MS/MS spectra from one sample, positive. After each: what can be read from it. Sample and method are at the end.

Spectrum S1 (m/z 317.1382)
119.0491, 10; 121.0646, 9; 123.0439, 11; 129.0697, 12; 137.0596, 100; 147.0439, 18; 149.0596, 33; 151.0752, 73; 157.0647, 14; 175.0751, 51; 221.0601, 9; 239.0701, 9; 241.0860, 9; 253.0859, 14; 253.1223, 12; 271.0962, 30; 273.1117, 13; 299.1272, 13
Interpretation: Ion C18H21O5+, likely [M+H]+ of C18H20O5; structure open. (p = 0.96). RT = 2.8 min.
Fragment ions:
  119.0491 = C8H7O+
  121.0646 = C8H9O+
  123.0439 = C7H7O2+
  129.0697 = C10H9+
  137.0596 = C8H9O2+
  147.0439 = C9H7O2+
  149.0596 = C9H9O2+
  151.0752 = C9H11O2+
  157.0647 = C11H9O+
  175.0751 = C11H11O2+
  221.0601 = C15H9O2+ loss of C3H12O3
  239.0701 = C15H11O3+ loss of C3H10O2
  241.0860 = C15H13O3+ loss of C3H8O2
  253.0859 = C16H13O3+ loss of C2H8O2
  253.1223 = C17H17O2+ loss of CH2O2 + H2O
  271.0962 = C16H15O4+ loss of C2H6O
  273.1117 = C16H17O4+ loss of C2H4O
  299.1272 = C18H19O4+ loss of H2O

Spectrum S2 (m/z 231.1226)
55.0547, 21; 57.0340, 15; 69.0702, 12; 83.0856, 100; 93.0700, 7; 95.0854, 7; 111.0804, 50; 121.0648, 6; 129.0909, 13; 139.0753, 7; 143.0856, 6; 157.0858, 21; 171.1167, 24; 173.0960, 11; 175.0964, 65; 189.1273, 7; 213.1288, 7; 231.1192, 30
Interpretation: The ion is C11H19O5+. (p = 0.99). RT = 2.7 min.
Candidates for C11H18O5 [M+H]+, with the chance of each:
  8-(oxiran-2-ylmethoxy)-8-oxooctanoic acid, O=C(O)CCCCCCC(=O)OCC1CO1, p=20%
  something else, p=80%
Fragment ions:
  55.0547 = C4H7+
  57.0340 = C3H5O+
  69.0702 = C5H9+
  83.0856 = C6H11+
  93.0700 = C7H9+
  95.0854 = C7H11+
  111.0804 = C7H11O+
  121.0648 = C8H9O+
  129.0909 = C7H13O2+
  139.0753 = C8H11O2+ loss of C3H8O3
  157.0858 = C8H13O3+ loss of C3H6O2
  175.0964 = C8H15O4+ loss of C3H4O

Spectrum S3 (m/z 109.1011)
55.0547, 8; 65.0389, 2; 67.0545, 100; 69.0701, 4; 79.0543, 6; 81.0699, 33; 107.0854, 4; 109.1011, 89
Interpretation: The ion is C8H13+. (p = 1.00). RT = 3.0 min.
Fragment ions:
  55.0547 = C4H7+ loss of C4H6
  67.0545 = C5H7+ loss of C3H6
  79.0543 = C6H7+ loss of C2H6
  81.0699 = C6H9+ loss of C2H4
  109.1011 = C8H13+ (precursor)

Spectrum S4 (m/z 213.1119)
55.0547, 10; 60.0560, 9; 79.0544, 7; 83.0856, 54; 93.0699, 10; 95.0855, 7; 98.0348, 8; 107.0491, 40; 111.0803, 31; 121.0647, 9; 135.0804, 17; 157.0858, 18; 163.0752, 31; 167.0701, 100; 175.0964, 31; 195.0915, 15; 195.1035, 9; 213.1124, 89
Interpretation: The ion is C11H17O4+. (p = 1.00). RT = 2.7 min.
Fragment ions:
  55.0547 = C4H7+
  79.0544 = C6H7+
  83.0856 = C6H11+
  93.0699 = C7H9+
  95.0855 = C7H11+
  107.0491 = C7H7O+
  111.0803 = C7H11O+
  121.0647 = C8H9O+ loss of C3H8O3
  135.0804 = C9H11O+ loss of C2H6O3
  157.0858 = C8H13O3+ loss of C3H4O
  163.0752 = C10H11O2+ loss of CH6O2
  167.0701 = C9H11O3+ loss of C2H6O
  175.0964 = C8H15O4+ loss of C3H2
  213.1124 = C11H17O4+ (precursor)

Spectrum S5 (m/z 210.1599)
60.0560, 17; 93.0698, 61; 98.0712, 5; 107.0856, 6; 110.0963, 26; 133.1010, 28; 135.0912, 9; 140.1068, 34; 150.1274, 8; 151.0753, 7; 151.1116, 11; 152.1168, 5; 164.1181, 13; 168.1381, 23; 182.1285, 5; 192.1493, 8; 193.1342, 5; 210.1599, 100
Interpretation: Ion C11H20N3O+, likely [M+H]+ of C11H19N3O; structure open. (p = 0.82). RT = 2.9 min.
Fragment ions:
  93.0698 = C7H9+
  98.0712 = C4H8N3+
  107.0856 = C8H11+
  110.0963 = C7H12N+
  133.1010 = C10H13+ loss of CH7N3O
  135.0912 = C8H11N2+ loss of C3H9NO
  140.1068 = C8H14NO+ loss of C3H6N2
  150.1274 = C10H16N+ loss of CH4N2O
  151.1116 = C10H15O+ loss of CH5N3
  164.1181 = C9H14N3+ loss of C2H6O
  168.1381 = C10H18NO+ loss of CH2N2
  182.1285 = C9H16N3O+ loss of C2H4
  192.1493 = C11H18N3+ loss of H2O
  193.1342 = C11H17N2O+ loss of NH3
  210.1599 = C11H20N3O+ (precursor)

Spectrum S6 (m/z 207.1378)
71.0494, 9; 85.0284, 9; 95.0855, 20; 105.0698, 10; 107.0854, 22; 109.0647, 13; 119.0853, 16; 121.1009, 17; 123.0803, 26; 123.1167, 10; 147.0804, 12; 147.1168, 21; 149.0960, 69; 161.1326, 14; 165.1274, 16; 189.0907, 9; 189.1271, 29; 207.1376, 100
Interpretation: The ion is C13H19O2+. (p = 1.00). RT = 2.7 min.
Fragment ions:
  71.0494 = C4H7O+
  85.0284 = C4H5O2+
  95.0855 = C7H11+
  105.0698 = C8H9+
  107.0854 = C8H11+
  109.0647 = C7H9O+ loss of C6H10O
  119.0853 = C9H11+ loss of C4H8O2
  121.1009 = C9H13+ loss of C4H6O2
  123.0803 = C8H11O+ loss of C5H8O
  123.1167 = C9H15+ loss of C4H4O2
  147.0804 = C10H11O+ loss of C3H8O
  147.1168 = C11H15+ loss of C2H4O2
  149.0960 = C10H13O+ loss of C3H6O
  161.1326 = C12H17+ loss of CH2O2
  165.1274 = C11H17O+ loss of C2H2O
  189.1271 = C13H17O+ loss of H2O
  207.1376 = C13H19O2+ (precursor)

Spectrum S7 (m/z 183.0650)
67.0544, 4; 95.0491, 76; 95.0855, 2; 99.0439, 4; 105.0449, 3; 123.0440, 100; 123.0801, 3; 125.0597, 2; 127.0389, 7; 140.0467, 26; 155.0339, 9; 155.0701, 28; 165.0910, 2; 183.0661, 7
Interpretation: [M+H]+, C9H10O4, COc1cc(C=O)cc(OC)c1O, Syringaldehyde [level 2]. Class: Benzenoids / Phenols. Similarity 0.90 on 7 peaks. RT = 2.8 min.
Fragment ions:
  67.0544 = C5H7+
  95.0491 = C6H7O+ loss of C3H4O3
  123.0440 = C7H7O2+ loss of C2H4O2
  140.0467 = C7H8O3+•
  155.0701 = C8H11O3+ loss of CO
  183.0661 = C9H11O4+ (precursor)

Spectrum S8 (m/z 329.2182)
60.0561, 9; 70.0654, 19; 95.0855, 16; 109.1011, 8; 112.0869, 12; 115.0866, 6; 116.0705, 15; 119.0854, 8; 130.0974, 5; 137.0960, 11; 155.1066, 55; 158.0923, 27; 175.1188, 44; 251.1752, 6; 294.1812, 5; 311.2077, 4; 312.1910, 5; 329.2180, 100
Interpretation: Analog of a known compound (CCCC=CC(=O)NC(CCCNC(=N)N)C(=O)O); mass difference +58.0419, +C3H6O. Formula C15H28N4O4, [M+H]+. The scaffold is a hypothesis. RT = 3.0 min.
Fragment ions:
  70.0654 = C4H8N+
  112.0869 = C5H10N3+
  115.0866 = C5H11N2O+
  116.0705 = C5H10NO2+
  130.0974 = C5H12N3O+
  137.0960 = C9H13O+
  155.1066 = C9H15O2+
  158.0923 = C6H12N3O2+
  175.1188 = C6H15N4O2+
  251.1752 = C14H23N2O2+ loss of CH6N2O2
  311.2077 = C15H27N4O3+ loss of H2O
  312.1910 = C15H26N3O4+ loss of NH3
  329.2180 = C15H29N4O4+ (precursor)

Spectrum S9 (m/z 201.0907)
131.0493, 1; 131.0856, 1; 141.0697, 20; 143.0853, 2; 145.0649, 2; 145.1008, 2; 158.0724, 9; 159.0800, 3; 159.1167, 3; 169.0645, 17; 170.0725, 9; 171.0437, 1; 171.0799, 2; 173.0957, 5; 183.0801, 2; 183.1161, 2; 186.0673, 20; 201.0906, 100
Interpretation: The ion is C13H13O2+. (p = 1.00). RT = 2.8 min.
Fragment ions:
  131.0493 = C9H7O+ loss of C4H6O
  131.0856 = C10H11+ loss of C3H2O2
  141.0697 = C11H9+ loss of C2H4O2
  143.0853 = C11H11+ loss of C2H2O2
  145.0649 = C10H9O+ loss of C3H4O
  145.1008 = C11H13+ loss of C2O2
  158.0724 = C11H10O+•
  159.0800 = C11H11O+ loss of C2H2O
  169.0645 = C12H9O+ loss of CH4O
  170.0725 = C12H10O+•
  171.0437 = C11H7O2+ loss of C2H6
  171.0799 = C12H11O+ loss of CH2O
  173.0957 = C12H13O+ loss of CO
  183.0801 = C13H11O+ loss of H2O
  186.0673 = C12H10O2+•
  201.0906 = C13H13O2+ (precursor)

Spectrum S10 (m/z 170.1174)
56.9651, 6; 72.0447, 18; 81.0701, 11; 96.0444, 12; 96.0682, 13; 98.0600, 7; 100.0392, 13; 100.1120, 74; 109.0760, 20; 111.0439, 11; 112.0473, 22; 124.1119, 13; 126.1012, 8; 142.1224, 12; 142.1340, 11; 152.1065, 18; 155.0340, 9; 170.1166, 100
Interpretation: The ion is C9H16NO2+. (p = 0.99). RT = 2.9 min.
Fragment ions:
  72.0447 = C3H6NO+ loss of C6H10O
  81.0701 = C6H9+ loss of C3H7NO2
  96.0444 = C5H6NO+ loss of C4H10O
  98.0600 = C5H8NO+ loss of C4H8O
  100.0392 = C4H6NO2+ loss of C5H10
  100.1120 = C6H14N+ loss of C3H2O2
  111.0439 = C6H7O2+ loss of C3H9N
  124.1119 = C8H14N+ loss of CH2O2
  142.1224 = C8H16NO+ loss of CO
  152.1065 = C9H14NO+ loss of H2O
  170.1166 = C9H16NO2+ (precursor)

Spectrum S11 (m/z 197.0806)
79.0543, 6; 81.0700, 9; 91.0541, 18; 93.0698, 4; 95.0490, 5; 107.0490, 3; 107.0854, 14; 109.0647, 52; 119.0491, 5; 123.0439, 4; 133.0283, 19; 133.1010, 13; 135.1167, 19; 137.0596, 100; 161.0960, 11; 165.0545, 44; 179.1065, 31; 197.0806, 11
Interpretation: The ion is C10H13O4+. (p = 1.00). RT = 2.9 min.
Fragment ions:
  79.0543 = C6H7+
  81.0700 = C6H9+
  91.0541 = C7H7+
  95.0490 = C6H7O+
  107.0854 = C8H11+ loss of C2H2O4
  109.0647 = C7H9O+ loss of C3H4O3
  119.0491 = C8H7O+ loss of C2H6O3
  133.0283 = C8H5O2+ loss of C2H8O2
  137.0596 = C8H9O2+ loss of C2H4O2
  165.0545 = C9H9O3+ loss of CH4O
  197.0806 = C10H13O4+ (precursor)

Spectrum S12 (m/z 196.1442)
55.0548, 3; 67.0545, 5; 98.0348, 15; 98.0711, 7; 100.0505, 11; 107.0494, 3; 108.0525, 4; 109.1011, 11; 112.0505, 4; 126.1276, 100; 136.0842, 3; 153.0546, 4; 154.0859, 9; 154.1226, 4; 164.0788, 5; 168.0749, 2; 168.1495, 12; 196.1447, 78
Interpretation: Ion C10H18N3O+, likely [M+H]+ of C10H17N3O; structure open. (p = 0.75). RT = 2.7 min.
Fragment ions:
  67.0545 = C5H7+
  98.0348 = C3H4N3O+ loss of C7H14
  98.0711 = C4H8N3+ loss of C6H10O
  100.0505 = C3H6N3O+ loss of C7H12
  109.1011 = C8H13+ loss of C2H5N3O
  112.0505 = C4H6N3O+ loss of C6H12
  126.1276 = C8H16N+ loss of C2H2N2O
  154.1226 = C9H16NO+ loss of CH2N2
  168.1495 = C9H18N3+ loss of CO
  196.1447 = C10H18N3O+ (precursor)

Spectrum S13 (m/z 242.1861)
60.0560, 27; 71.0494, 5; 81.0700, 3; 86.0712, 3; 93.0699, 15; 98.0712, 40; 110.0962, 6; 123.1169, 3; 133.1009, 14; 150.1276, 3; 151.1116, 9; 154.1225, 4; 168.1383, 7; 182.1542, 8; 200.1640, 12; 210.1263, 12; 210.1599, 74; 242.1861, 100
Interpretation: Best ion formula, uncertain: C12H24N3O2+. Another ion of the same compound would help confirm this. (p = 0.86). RT = 2.8 min.
Fragment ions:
  71.0494 = C4H7O+
  81.0700 = C6H9+
  86.0712 = C3H8N3+
  93.0699 = C7H9+
  98.0712 = C4H8N3+
  110.0962 = C7H12N+
  133.1009 = C10H13+
  150.1276 = C10H16N+ loss of C2H8N2O2
  151.1116 = C10H15O+ loss of C2H9N3O
  154.1225 = C9H16NO+ loss of C3H8N2O
  168.1383 = C10H18NO+ loss of C2H6N2O
  182.1542 = C11H20NO+ loss of CH4N2O
  200.1640 = C11H22NO2+ loss of CH2N2
  210.1599 = C11H20N3O+ loss of CH4O
  242.1861 = C12H24N3O2+ (precursor)

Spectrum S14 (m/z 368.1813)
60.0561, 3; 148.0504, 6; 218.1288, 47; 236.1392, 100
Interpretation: Ion C17H26N3O6+, likely [M+H]+ of C17H25N3O6; structure open. Class: Pyrimidine nucleosides. (p = 0.92). RT = 3.0 min.
Candidates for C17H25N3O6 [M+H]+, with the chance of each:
  CCCCCC(O)c1cnc2ccn(C3OC(CO)C(O)C3O)c(=O)n12 (in silico), p=15%
  something else, p=85%
Fragment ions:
  148.0504 = C7H6N3O+
  218.1288 = C12H16N3O+
  236.1392 = C12H18N3O2+

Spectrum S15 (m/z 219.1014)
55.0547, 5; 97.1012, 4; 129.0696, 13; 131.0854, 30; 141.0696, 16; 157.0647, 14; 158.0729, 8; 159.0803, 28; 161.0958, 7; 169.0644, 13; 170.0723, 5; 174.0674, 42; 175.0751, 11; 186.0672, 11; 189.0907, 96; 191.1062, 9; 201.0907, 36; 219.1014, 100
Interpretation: The ion is C13H15O3+. May be an in-source fragment. (p = 1.00). RT = 2.7 min.
Fragment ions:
  55.0547 = C4H7+
  129.0696 = C10H9+ loss of C3H6O3
  131.0854 = C10H11+ loss of C3H4O3
  141.0696 = C11H9+ loss of C2H6O3
  157.0647 = C11H9O+ loss of C2H6O2
  159.0803 = C11H11O+ loss of C2H4O2
  161.0958 = C11H13O+ loss of C2H2O2
  169.0644 = C12H9O+ loss of CH6O2
  174.0674 = C11H10O2+•
  175.0751 = C11H11O2+ loss of C2H4O
  186.0672 = C12H10O2+•
  189.0907 = C12H13O2+ loss of CH2O
  191.1062 = C12H15O2+ loss of CO
  201.0907 = C13H13O2+ loss of H2O
  219.1014 = C13H15O3+ (precursor)

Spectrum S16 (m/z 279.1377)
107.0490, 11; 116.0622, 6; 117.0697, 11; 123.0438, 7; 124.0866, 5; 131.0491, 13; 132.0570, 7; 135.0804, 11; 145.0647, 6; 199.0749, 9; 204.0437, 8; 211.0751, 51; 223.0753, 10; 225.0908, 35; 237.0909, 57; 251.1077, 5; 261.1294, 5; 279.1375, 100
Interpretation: The ion is C19H19O2+. (p = 0.96). RT = 2.9 min.
Fragment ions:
  107.0490 = C7H7O+
  117.0697 = C9H9+
  123.0438 = C7H7O2+
  131.0491 = C9H7O+
  132.0570 = C9H8O+•
  135.0804 = C9H11O+
  145.0647 = C10H9O+
  199.0749 = C13H11O2+ loss of C6H8
  211.0751 = C14H11O2+ loss of C5H8
  223.0753 = C15H11O2+ loss of C4H8
  225.0908 = C15H13O2+ loss of C4H6
  237.0909 = C16H13O2+ loss of C3H6
  279.1375 = C19H19O2+ (precursor)

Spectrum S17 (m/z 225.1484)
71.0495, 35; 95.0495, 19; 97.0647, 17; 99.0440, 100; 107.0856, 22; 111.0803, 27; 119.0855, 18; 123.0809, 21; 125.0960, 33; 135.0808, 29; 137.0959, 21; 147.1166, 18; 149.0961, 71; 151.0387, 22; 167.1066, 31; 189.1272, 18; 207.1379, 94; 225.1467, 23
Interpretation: Ion C13H21O3+, likely [M+H]+ of C13H20O3; structure open. (p = 0.89). RT = 2.8 min.
Fragment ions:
  71.0495 = C4H7O+
  95.0495 = C6H7O+
  97.0647 = C6H9O+
  99.0440 = C5H7O2+
  107.0856 = C8H11+
  111.0803 = C7H11O+
  119.0855 = C9H11+
  123.0809 = C8H11O+
  125.0960 = C8H13O+
  135.0808 = C9H11O+ loss of C4H10O2
  137.0959 = C9H13O+ loss of C4H8O2
  147.1166 = C11H15+ loss of C2H6O3
  149.0961 = C10H13O+ loss of C3H8O2
  167.1066 = C10H15O2+ loss of C3H6O
  189.1272 = C13H17O+ loss of 2 H2O
  207.1379 = C13H19O2+ loss of H2O
  225.1467 = C13H21O3+ (precursor)

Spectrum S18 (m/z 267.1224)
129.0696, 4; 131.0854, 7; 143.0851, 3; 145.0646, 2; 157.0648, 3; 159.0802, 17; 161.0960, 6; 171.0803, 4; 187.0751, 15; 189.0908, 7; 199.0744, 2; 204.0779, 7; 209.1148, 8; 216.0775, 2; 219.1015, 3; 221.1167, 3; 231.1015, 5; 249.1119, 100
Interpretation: Ion C14H19O5+, likely [M+H]+ of C14H18O5; structure open. (p = 0.92). RT = 2.8 min.
Fragment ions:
  129.0696 = C10H9+
  131.0854 = C10H11+
  159.0802 = C11H11O+
  161.0960 = C11H13O+
  187.0751 = C12H11O2+ loss of C2H8O3
  189.0908 = C12H13O2+ loss of C2H6O3
  231.1015 = C14H15O3+ loss of 2 H2O
  249.1119 = C14H17O4+ loss of H2O

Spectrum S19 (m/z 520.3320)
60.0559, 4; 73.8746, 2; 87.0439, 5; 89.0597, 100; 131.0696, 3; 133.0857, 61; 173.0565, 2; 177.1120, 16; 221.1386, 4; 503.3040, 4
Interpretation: Neutral formula C22H46O12 ([M+NH4]+); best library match undecaethylene glycol, SMILES C(COCCO)OCCOCCOCCOCCOCCOCCOCCOCCOCCO. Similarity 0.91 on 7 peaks. RT = 2.9 min.
Fragment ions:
  87.0439 = C4H7O2+
  89.0597 = C4H9O2+ (piece *CCOCCO)
  131.0696 = C6H11O3+
  133.0857 = C6H13O3+ (piece *CCOCCOCCO)
  177.1120 = C8H17O4+ (piece *CCOCCOCCOCCO)
  221.1386 = C10H21O5+ (piece *CCOCCOCCOCCOCCO)

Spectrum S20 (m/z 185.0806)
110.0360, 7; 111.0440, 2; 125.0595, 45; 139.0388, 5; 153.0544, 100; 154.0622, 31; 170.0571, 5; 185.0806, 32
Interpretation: [M+H]+, C9H12O4, COc1cc(O)cc(OC)c1OC, 3,4,5-Trimethoxyphenol [level 2]. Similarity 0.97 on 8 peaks. RT = 2.7 min.
Fragment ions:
  111.0440 = C6H7O2+ loss of C3H6O2
  125.0595 = C7H9O2+ loss of C2H4O2
  139.0388 = C7H7O3+ loss of C2H6O
  153.0544 = C8H9O3+ loss of CH4O
  154.0622 = C8H10O3+•
  185.0806 = C9H13O4+ (precursor)

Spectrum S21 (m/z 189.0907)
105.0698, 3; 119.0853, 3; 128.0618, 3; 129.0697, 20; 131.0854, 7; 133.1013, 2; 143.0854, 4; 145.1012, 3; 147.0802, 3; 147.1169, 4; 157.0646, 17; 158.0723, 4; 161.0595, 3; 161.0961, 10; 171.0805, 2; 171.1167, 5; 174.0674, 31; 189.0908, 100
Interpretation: The ion is C12H13O2+. (p = 1.00). RT = 2.8 min.
Fragment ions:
  105.0698 = C8H9+ loss of C4H4O2
  119.0853 = C9H11+ loss of C3H2O2
  129.0697 = C10H9+ loss of C2H4O2
  131.0854 = C10H11+ loss of C2H2O2
  133.1013 = C10H13+ loss of C2O2
  143.0854 = C11H11+ loss of CH2O2
  145.1012 = C11H13+ loss of CO2
  147.0802 = C10H11O+ loss of C2H2O
  157.0646 = C11H9O+ loss of CH4O
  158.0723 = C11H10O+•
  161.0595 = C10H9O2+ loss of C2H4
  161.0961 = C11H13O+ loss of CO
  171.0805 = C12H11O+ loss of H2O
  174.0674 = C11H10O2+•
  189.0908 = C12H13O2+ (precursor)

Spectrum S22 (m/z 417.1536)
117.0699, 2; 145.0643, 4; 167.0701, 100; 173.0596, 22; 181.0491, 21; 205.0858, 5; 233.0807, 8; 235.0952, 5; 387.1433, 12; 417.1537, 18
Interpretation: The ion is C22H25O8+. Class: Furanoid lignans. (p = 0.99). RT = 2.8 min.
Candidates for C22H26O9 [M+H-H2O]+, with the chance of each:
  Ciwujiatone, COc1cc(C(=O)C2COC(c3cc(OC)c(O)c(OC)c3)C2CO)cc(OC)c1O, p=18%
  something else, p=82%
Fragment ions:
  167.0701 = C9H11O3+
  173.0596 = C11H9O2+
  181.0491 = C9H9O4+
  205.0858 = C12H13O3+
  233.0807 = C13H13O4+
  387.1433 = C21H23O7+ loss of CH2O
  417.1537 = C22H25O8+ (precursor)

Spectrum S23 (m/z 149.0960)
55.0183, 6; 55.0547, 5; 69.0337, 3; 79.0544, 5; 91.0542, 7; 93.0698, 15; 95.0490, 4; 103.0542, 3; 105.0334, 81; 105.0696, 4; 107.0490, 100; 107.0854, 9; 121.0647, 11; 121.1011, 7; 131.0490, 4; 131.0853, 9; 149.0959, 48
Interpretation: The ion is C10H13O+. (p = 1.00). RT = 2.9 min.
Fragment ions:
  55.0183 = C3H3O+ loss of C7H10
  55.0547 = C4H7+ loss of C6H6O
  79.0544 = C6H7+ loss of C4H6O
  91.0542 = C7H7+ loss of C3H6O
  93.0698 = C7H9+ loss of C3H4O
  95.0490 = C6H7O+ loss of C4H6
  105.0334 = C7H5O+ loss of C3H8
  107.0490 = C7H7O+ loss of C3H6
  107.0854 = C8H11+ loss of C2H2O
  121.0647 = C8H9O+ loss of C2H4
  121.1011 = C9H13+ loss of CO
  131.0853 = C10H11+ loss of H2O
  149.0959 = C10H13O+ (precursor)

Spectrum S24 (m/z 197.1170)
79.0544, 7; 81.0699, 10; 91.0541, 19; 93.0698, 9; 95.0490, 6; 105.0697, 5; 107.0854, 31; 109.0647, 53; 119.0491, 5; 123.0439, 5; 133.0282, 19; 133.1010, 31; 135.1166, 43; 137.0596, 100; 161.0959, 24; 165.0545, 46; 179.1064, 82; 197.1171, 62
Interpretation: Ion C11H17O3+, likely [M+H]+ of C11H16O3; structure open. (p = 0.95). RT = 3.0 min.
Candidates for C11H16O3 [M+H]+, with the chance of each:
  Loliolide, CC1(C)CC(O)CC2(C)OC(=O)C=C12, p=30%
  something else, p=70%
Fragment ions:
  79.0544 = C6H7+
  81.0699 = C6H9+
  91.0541 = C7H7+
  93.0698 = C7H9+
  95.0490 = C6H7O+
  105.0697 = C8H9+ loss of C3H8O3
  107.0854 = C8H11+ loss of C3H6O3
  109.0647 = C7H9O+ loss of C4H8O2
  119.0491 = C8H7O+ loss of C3H10O2
  123.0439 = C7H7O2+ loss of C4H10O
  133.1010 = C10H13+ loss of CH2O2 + H2O
  135.1166 = C10H15+ loss of CH2O3
  137.0596 = C8H9O2+ loss of C3H8O
  161.0959 = C11H13O+ loss of 2 H2O
  179.1064 = C11H15O2+ loss of H2O
  197.1171 = C11H17O3+ (precursor)

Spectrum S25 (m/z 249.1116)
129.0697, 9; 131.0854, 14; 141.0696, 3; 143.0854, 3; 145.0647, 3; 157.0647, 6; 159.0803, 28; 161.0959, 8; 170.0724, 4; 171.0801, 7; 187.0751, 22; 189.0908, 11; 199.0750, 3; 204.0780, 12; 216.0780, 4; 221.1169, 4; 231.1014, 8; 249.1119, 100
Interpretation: The ion is C14H17O4+. (p = 1.00). RT = 2.8 min.
Fragment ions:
  129.0697 = C10H9+
  131.0854 = C10H11+
  141.0696 = C11H9+
  143.0854 = C11H11+
  145.0647 = C10H9O+
  157.0647 = C11H9O+ loss of C3H8O3
  159.0803 = C11H11O+ loss of C3H6O3
  161.0959 = C11H13O+ loss of C3H4O3
  170.0724 = C12H10O+•
  171.0801 = C12H11O+ loss of C2H6O3
  187.0751 = C12H11O2+ loss of C2H6O2
  189.0908 = C12H13O2+ loss of C2H4O2
  199.0750 = C13H11O2+ loss of CH6O2
  204.0780 = C12H12O3+•
  216.0780 = C13H12O3+•
  221.1169 = C13H17O3+ loss of CO
  231.1014 = C14H15O3+ loss of H2O
  249.1119 = C14H17O4+ (precursor)

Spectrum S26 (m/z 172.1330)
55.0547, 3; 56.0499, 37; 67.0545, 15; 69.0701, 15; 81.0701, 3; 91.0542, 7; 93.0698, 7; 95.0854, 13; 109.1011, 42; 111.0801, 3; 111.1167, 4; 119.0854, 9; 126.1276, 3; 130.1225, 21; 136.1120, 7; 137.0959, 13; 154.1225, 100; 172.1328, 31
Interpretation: The ion is C9H18NO2+. (p = 1.00). RT = 2.8 min.
Fragment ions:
  56.0499 = C3H6N+
  67.0545 = C5H7+
  69.0701 = C5H9+
  91.0542 = C7H7+ loss of C2H11NO2
  93.0698 = C7H9+ loss of C2H9NO2
  95.0854 = C7H11+ loss of C2H7NO2
  109.1011 = C8H13+ loss of CH5NO2
  119.0854 = C9H11+ loss of 2 H2O + NH3
  130.1225 = C7H16NO+ loss of C2H2O
  136.1120 = C9H14N+ loss of 2 H2O
  137.0959 = C9H13O+ loss of H2O + NH3
  154.1225 = C9H16NO+ loss of H2O
  172.1328 = C9H18NO2+ (precursor)

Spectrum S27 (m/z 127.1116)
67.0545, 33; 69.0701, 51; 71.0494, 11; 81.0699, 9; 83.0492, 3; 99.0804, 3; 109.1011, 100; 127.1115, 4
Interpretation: The ion is C8H15O+. (p = 1.00). RT = 3.0 min.
Candidates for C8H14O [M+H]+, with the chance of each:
  sulcatone, CC(=O)CCC=C(C)C, p=32%
  5-Octen-2-one, CCC=CCCC(C)=O, p=5%
  5-Methyl-5-hepten-2-one, CC=C(C)CCC(C)=O, p=5%
  something else, p=58%
Fragment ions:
  67.0545 = C5H7+ loss of C3H8O
  69.0701 = C5H9+ loss of C3H6O
  71.0494 = C4H7O+ loss of C4H8
  81.0699 = C6H9+ loss of C2H6O
  109.1011 = C8H13+ loss of H2O
  127.1115 = C8H15O+ (precursor)

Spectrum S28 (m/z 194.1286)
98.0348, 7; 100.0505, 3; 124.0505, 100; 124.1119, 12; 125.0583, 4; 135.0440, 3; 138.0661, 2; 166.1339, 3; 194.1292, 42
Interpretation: The ion is C10H16N3O+. (p = 0.97). RT = 3.0 min.
Fragment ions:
  98.0348 = C3H4N3O+ loss of C7H12
  124.0505 = C5H6N3O+ loss of C5H10
  124.1119 = C8H14N+ loss of C2H2N2O
  194.1292 = C10H16N3O+ (precursor)

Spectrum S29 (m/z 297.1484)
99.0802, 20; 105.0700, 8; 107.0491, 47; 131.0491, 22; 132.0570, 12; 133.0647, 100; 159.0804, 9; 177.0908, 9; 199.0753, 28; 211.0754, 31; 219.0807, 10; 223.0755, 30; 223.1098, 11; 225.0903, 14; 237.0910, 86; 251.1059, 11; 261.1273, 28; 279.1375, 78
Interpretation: The ion is C19H21O3+. Another ion of the same compound would help confirm this. (p = 0.95). RT = 3.0 min.
Fragment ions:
  99.0802 = C6H11O+
  105.0700 = C8H9+
  107.0491 = C7H7O+
  131.0491 = C9H7O+
  132.0570 = C9H8O+•
  133.0647 = C9H9O+
  159.0804 = C11H11O+
  177.0908 = C11H13O2+
  199.0753 = C13H11O2+ loss of C6H10O
  211.0754 = C14H11O2+ loss of C5H10O
  219.0807 = C16H11O+ loss of C3H10O2
  223.0755 = C15H11O2+ loss of C4H10O
  225.0903 = C15H13O2+ loss of C4H8O
  237.0910 = C16H13O2+ loss of C3H8O
  251.1059 = C17H15O2+ loss of C2H6O
  261.1273 = C19H17O+ loss of 2 H2O
  279.1375 = C19H19O2+ loss of H2O

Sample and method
Source given for the study: environmental samples
Acquired on: Q Exactive
Preparation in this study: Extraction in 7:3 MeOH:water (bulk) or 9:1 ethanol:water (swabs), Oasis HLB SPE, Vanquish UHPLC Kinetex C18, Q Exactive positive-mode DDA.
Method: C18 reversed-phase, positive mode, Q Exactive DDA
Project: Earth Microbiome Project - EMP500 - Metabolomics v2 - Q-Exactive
